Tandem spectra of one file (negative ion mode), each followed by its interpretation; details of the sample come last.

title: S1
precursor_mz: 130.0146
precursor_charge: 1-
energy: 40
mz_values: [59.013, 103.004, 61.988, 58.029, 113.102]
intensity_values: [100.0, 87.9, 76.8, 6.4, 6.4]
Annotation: Ion formula C4H4NO4-; adduct and structure open. Estimated probability 0.98. Observed at 7.1 min.
Assigned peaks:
59.013 = C2H3O2- loss of C2HNO2
103.004 = C3H3O4- loss of HCN

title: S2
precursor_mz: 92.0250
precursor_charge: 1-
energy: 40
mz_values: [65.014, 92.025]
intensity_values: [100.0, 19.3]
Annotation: Likely formula C4H3N3 ([M-H]-, ion C4H2N3-). Class: Organonitrogen compounds. Estimated probability 0.99. Observed at 7.2 min.
Candidates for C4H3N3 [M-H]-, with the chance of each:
2-(aminomethylidene)propanedinitrile, N#CC(C#N)=CN, p=29%
2-aminobut-2-enedinitrile, N#CC=C(N)C#N, p=5%
1H-pyrazole-4-carbonitrile, N#Cc1cn[nH]c1, p=4%
not listed, p=62%
Assigned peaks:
65.014 = C3HN2- loss of HCN
92.025 = precursor

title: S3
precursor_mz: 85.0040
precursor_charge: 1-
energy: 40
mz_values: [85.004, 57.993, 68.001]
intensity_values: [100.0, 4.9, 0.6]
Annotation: Likely formula C2H2N2O2 ([M-H]-, ion C2HN2O2-). Estimated probability 0.99. Observed at 7.2 min.
Candidates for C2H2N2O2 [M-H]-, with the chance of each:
1-cyano-N-hydroxyformamide, N#CC(=O)NO, p=50%
Furoxan, [O-][n+]1ccno1, p=7%
not listed, p=43%
Assigned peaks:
57.993 = CNO2- loss of HCN
68.001 = C2N2O-•
85.004 = precursor

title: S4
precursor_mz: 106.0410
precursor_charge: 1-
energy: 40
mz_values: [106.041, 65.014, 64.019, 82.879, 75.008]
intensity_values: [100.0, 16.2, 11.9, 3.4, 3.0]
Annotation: Likely formula C5H5N3 ([M-H]-, ion C5H4N3-). Estimated probability 0.93. Observed at 7.3 min.
Assigned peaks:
64.019 = C4H2N- loss of CH2N2
65.014 = C3HN2- loss of C2H3N
106.041 = precursor

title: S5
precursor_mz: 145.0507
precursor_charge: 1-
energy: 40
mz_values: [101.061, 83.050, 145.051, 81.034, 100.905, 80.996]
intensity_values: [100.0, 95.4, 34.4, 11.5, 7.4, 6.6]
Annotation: Ion formula C6H9O4-; adduct and structure open. Class: Fatty Acyls. Estimated probability 1.00. Observed at 7.3 min.
Assigned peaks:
81.034 = C5H5O- loss of CH2O2 + H2O
83.050 = C5H7O- loss of CH2O3
101.061 = C5H9O2- loss of CO2
145.051 = precursor

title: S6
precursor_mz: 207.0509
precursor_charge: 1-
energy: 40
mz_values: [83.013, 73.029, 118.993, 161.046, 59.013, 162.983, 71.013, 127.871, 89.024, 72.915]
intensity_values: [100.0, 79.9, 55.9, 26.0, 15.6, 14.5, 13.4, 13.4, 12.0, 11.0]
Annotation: Ion formula C7H11O7-; adduct and structure open. Estimated probability 1.00. Observed at 7.3 min.
Assigned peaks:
59.013 = C2H3O2- loss of C5H8O5
71.013 = C3H3O2- loss of C4H8O5
73.029 = C3H5O2- loss of C4H6O5
83.013 = C4H3O2- loss of C3H8O5
89.024 = C3H5O3- loss of C4H6O4
161.046 = C6H9O5- loss of CH2O2

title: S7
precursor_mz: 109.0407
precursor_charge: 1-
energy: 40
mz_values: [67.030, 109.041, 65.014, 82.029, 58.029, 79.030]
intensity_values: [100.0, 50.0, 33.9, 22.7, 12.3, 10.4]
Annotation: Likely formula C5H6N2O ([M-H]-, ion C5H5N2O-). Estimated probability 0.97. Observed at 7.4 min.
Candidates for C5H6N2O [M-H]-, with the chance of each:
N-[(Z)-2-cyanoethenyl]acetamide, CC(=O)NC=CC#N, p=43%
N-(1-cyanoethenyl)acetamide, C=C(C#N)NC(C)=O, p=8%
not listed, p=49%
Assigned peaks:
65.014 = C3HN2- loss of C2H4O
67.030 = C3H3N2- loss of C2H2O
79.030 = C4H3N2- loss of CH2O
82.029 = C4H4NO- loss of HCN
109.041 = precursor

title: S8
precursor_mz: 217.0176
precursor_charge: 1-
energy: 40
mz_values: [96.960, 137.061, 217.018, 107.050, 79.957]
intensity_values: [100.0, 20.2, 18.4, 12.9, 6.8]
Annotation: Likely formula C8H10O5S ([M-H]-, ion C8H9O5S-). Estimated probability 1.00. Observed at 7.5 min.
Assigned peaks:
96.960 = HO4S- loss of C8H8O
107.050 = C7H7O- loss of CH2O4S
137.061 = C8H9O2- loss of SO3
217.018 = precursor

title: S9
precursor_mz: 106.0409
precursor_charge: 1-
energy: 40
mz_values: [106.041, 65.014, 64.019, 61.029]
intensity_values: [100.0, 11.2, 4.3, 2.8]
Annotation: Likely formula C5H5N3 ([M-H]-, ion C5H4N3-). Estimated probability 0.91. Observed at 7.5 min.
Assigned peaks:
64.019 = C4H2N- loss of CH2N2
65.014 = C3HN2- loss of C2H3N
106.041 = precursor

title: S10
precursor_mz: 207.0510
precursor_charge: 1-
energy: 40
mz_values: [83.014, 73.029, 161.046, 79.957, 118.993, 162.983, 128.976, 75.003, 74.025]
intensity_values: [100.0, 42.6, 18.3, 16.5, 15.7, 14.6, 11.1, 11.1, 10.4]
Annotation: Ion formula C7H11O7-; adduct and structure open. Estimated probability 1.00. Observed at 7.5 min.
Assigned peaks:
73.029 = C3H5O2- loss of C4H6O5
83.014 = C4H3O2- loss of C3H8O5
161.046 = C6H9O5- loss of CH2O2

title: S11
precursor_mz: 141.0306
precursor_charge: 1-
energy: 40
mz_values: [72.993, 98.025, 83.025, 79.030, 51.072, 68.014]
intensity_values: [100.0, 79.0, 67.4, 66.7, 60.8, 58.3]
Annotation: Ion formula C5H5N2O3-; adduct and structure open. Estimated probability 0.99. Observed at 7.5 min.
Assigned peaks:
68.014 = C3H2NO- loss of C2H3NO2
72.993 = C2HO3- loss of C3H4N2
79.030 = C4H3N2- loss of CH2O3
83.025 = C3H3N2O- loss of C2H2O2
98.025 = C4H4NO2- loss of HNCO

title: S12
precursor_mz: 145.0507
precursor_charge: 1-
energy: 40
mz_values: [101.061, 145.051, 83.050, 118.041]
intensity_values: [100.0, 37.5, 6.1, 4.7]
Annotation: Ion formula C6H9O4-; adduct and structure open. Estimated probability 1.00. Observed at 7.6 min.
Assigned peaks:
83.050 = C5H7O- loss of CH2O3
101.061 = C5H9O2- loss of CO2
145.051 = precursor

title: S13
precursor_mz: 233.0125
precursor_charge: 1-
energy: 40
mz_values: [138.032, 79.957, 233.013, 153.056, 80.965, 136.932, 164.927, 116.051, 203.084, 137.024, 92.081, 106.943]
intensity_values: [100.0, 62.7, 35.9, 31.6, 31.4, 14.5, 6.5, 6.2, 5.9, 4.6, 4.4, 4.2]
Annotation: Likely formula C8H10O6S ([M-H]-, ion C8H9O6S-). Class: Organic sulfuric acids and derivatives. Estimated probability 0.92. Observed at 7.7 min.
Assigned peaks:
80.965 = HO3S- loss of C8H8O3
137.024 = C7H5O3- loss of CH4O3S
138.032 = C7H6O3-•
153.056 = C8H9O3- loss of SO3
233.013 = precursor

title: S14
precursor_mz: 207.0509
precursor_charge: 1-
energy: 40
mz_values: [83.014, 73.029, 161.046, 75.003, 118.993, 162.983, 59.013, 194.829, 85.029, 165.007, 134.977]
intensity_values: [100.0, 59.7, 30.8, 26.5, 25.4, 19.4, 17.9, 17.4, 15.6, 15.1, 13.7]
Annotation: Ion formula C7H11O7-; adduct and structure open. Estimated probability 1.00. Observed at 7.7 min.
Assigned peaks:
59.013 = C2H3O2- loss of C5H8O5
73.029 = C3H5O2- loss of C4H6O5
83.014 = C4H3O2- loss of C3H8O5
85.029 = C4H5O2- loss of C3H6O5
161.046 = C6H9O5- loss of CH2O2

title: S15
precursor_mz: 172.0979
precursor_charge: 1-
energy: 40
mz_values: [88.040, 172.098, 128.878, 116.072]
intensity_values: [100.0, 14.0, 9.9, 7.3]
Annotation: Likely formula C8H15NO3 ([M-H]-, ion C8H14NO3-). Class: Carboxylic acids and derivatives. Estimated probability 0.98. Observed at 7.8 min.
Assigned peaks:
88.040 = C3H6NO2- loss of C5H8O
116.072 = C5H10NO2- loss of C3H4O
172.098 = precursor

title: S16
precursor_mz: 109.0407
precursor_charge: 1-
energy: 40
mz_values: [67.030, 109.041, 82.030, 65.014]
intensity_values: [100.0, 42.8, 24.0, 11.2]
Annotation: Likely formula C5H6N2O ([M-H]-, ion C5H5N2O-). Estimated probability 0.98. Observed at 7.9 min.
Candidates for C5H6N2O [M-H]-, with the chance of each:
N-[(Z)-2-cyanoethenyl]acetamide, CC(=O)NC=CC#N, p=43%
N-(1-cyanoethenyl)acetamide, C=C(C#N)NC(C)=O, p=8%
not listed, p=49%
Assigned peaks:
65.014 = C3HN2- loss of C2H4O
67.030 = C3H3N2- loss of C2H2O
82.030 = C4H4NO- loss of HCN
109.041 = precursor

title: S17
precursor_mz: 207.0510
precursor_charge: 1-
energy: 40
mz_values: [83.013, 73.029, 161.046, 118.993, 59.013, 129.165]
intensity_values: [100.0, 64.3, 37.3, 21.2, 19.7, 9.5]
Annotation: Ion formula C7H11O7-; adduct and structure open. Estimated probability 1.00. Observed at 7.9 min.
Assigned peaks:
59.013 = C2H3O2- loss of C5H8O5
73.029 = C3H5O2- loss of C4H6O5
83.013 = C4H3O2- loss of C3H8O5
161.046 = C6H9O5- loss of CH2O2

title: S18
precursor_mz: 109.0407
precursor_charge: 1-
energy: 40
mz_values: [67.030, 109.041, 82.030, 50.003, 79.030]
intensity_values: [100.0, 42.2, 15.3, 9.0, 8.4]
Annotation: Likely formula C5H6N2O ([M-H]-, ion C5H5N2O-). Estimated probability 0.98. Observed at 8.0 min.
Candidates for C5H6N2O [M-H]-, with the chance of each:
N-[(Z)-2-cyanoethenyl]acetamide, CC(=O)NC=CC#N, p=31%
N-(1-cyanoethenyl)acetamide, C=C(C#N)NC(C)=O, p=12%
1-Acetylimidazole, CC(=O)n1ccnc1, p=4%
not listed, p=53%
Assigned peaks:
50.003 = C3N- loss of C2H5NO
67.030 = C3H3N2- loss of C2H2O
79.030 = C4H3N2- loss of CH2O
82.030 = C4H4NO- loss of HCN
109.041 = precursor

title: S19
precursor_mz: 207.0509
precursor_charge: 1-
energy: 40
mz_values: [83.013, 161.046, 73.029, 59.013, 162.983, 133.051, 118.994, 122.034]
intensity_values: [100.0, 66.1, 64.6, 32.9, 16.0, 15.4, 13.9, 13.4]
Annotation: Ion formula C7H11O7-; adduct and structure open. Estimated probability 1.00. Observed at 8.1 min.
Assigned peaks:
59.013 = C2H3O2- loss of C5H8O5
73.029 = C3H5O2- loss of C4H6O5
83.013 = C4H3O2- loss of C3H8O5
133.051 = C5H9O4- loss of C2H2O3
161.046 = C6H9O5- loss of CH2O2

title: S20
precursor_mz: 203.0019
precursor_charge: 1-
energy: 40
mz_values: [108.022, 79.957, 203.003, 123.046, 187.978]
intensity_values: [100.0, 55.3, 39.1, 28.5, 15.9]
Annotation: Likely formula C7H8O5S ([M-H]-, ion C7H7O5S-). Class: Organic sulfuric acids and derivatives. Estimated probability 0.97. Observed at 8.1 min.
Candidates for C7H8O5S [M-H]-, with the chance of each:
2-Methoxyphenol sulfate, COc1ccccc1OS(=O)(=O)O, p=12%
3-Methoxyphenol sulfate, COc1cccc(OS(=O)(=O)O)c1, p=3%
not listed, p=85%
Assigned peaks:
108.022 = C6H4O2-•
123.046 = C7H7O2- loss of SO3
187.978 = C6H4O5S-•
203.003 = precursor

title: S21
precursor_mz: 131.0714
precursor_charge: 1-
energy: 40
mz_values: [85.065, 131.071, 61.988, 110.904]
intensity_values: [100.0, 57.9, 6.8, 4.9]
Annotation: Ion formula C6H11O3-; adduct and structure open. Estimated probability 1.00. Observed at 8.2 min.
Assigned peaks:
85.065 = C5H9O- loss of CH2O2
131.071 = precursor

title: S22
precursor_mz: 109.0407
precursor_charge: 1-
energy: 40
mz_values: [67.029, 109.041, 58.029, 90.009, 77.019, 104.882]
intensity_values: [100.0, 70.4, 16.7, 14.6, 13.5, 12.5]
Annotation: Likely formula C5H6N2O ([M-H]-, ion C5H5N2O-). Estimated probability 0.98. Observed at 8.2 min.
Candidates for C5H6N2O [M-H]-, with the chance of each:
1-Acetylimidazole, CC(=O)n1ccnc1, p=36%
not listed, p=64%
Assigned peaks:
67.029 = C3H3N2- loss of C2H2O
109.041 = precursor

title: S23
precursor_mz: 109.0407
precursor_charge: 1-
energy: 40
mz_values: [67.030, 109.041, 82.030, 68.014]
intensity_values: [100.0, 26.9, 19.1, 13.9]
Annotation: Likely formula C5H6N2O ([M-H]-, ion C5H5N2O-). Estimated probability 0.98. Observed at 8.4 min.
Candidates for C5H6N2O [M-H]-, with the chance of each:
N-[(Z)-2-cyanoethenyl]acetamide, CC(=O)NC=CC#N, p=43%
N-(1-cyanoethenyl)acetamide, C=C(C#N)NC(C)=O, p=8%
not listed, p=49%
Assigned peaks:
67.030 = C3H3N2- loss of C2H2O
68.014 = C3H2NO- loss of C2H3N
82.030 = C4H4NO- loss of HCN
109.041 = precursor

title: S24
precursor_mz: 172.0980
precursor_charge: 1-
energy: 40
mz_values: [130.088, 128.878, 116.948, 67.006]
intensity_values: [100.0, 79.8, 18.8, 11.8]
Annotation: Likely formula C8H15NO3 ([M-H]-, ion C8H14NO3-). Estimated probability 0.99. Observed at 8.4 min.
Candidates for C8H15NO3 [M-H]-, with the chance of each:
N-acetyl-l-leucine, CC(=O)NC(CC(C)C)C(=O)O, p=17%
N-Acetyl-allo-isoleucine, CCC(C)C(NC(C)=O)C(=O)O, p=8%
N-acetyl-d-norleucine, CCCCC(NC(C)=O)C(=O)O, p=5%
6-Acetamidohexanoic acid, CC(=O)NCCCCCC(=O)O, p=5%
not listed, p=65%
Assigned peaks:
67.006 = C3HNO-•
130.088 = C6H12NO2- loss of C2H2O

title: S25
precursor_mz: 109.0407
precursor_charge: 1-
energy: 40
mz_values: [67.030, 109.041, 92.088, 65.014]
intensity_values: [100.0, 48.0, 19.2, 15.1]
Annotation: Likely formula C5H6N2O ([M-H]-, ion C5H5N2O-). Estimated probability 0.97. Observed at 8.6 min.
Candidates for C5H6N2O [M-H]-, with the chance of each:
N-[(Z)-2-cyanoethenyl]acetamide, CC(=O)NC=CC#N, p=43%
N-(1-cyanoethenyl)acetamide, C=C(C#N)NC(C)=O, p=8%
not listed, p=49%
Assigned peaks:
65.014 = C3HN2- loss of C2H4O
67.030 = C3H3N2- loss of C2H2O
109.041 = precursor

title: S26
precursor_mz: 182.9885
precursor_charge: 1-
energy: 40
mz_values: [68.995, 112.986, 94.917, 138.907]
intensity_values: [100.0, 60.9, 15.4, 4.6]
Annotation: Ion formula C3HF6O2-; adduct and structure open. Estimated probability 0.99. Observed at 8.6 min.
Assigned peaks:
68.995 = CF3- loss of C2HF3O2
112.986 = C2F3O2- loss of CHF3

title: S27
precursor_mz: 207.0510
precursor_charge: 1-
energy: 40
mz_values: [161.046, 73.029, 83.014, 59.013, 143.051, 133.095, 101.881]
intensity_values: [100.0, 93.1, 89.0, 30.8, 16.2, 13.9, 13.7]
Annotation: Ion formula C7H11O7-; adduct and structure open. Estimated probability 1.00. Observed at 8.6 min.
Assigned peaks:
59.013 = C2H3O2- loss of C5H8O5
73.029 = C3H5O2- loss of C4H6O5
83.014 = C4H3O2- loss of C3H8O5
161.046 = C6H9O5- loss of CH2O2

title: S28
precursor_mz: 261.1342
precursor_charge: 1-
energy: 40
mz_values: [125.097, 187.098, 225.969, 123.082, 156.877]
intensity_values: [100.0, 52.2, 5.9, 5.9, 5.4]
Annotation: Ion formula C12H21O6-; adduct and structure open. Class: Hydroxy acids and derivatives. Estimated probability 1.00. Observed at 8.9 min.
Assigned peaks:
123.082 = C8H11O- loss of C4H10O5
125.097 = C8H13O- loss of C4H8O5
187.098 = C9H15O4- loss of C3H6O2

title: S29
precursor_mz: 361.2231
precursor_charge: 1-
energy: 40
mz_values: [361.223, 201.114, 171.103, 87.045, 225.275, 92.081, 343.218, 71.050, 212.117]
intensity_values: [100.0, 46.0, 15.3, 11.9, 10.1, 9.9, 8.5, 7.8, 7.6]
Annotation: Ion formula C18H33O7-; adduct and structure open. Estimated probability 0.97. Observed at 9.0 min.
Assigned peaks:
71.050 = C4H7O-
87.045 = C4H7O2-
171.103 = C9H15O3- loss of C9H18O4
201.114 = C10H17O4- loss of C8H16O3
361.223 = precursor

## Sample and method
Organism or sample type: Canis lupus familiaris
Instrument: Thermo Q Exactive Orbitrap
Material: serum
Sample metadata: chromatography: Reversed phase; ACE Excel 2 C18-PFP (100 x 2.1mm, 2um)
Title: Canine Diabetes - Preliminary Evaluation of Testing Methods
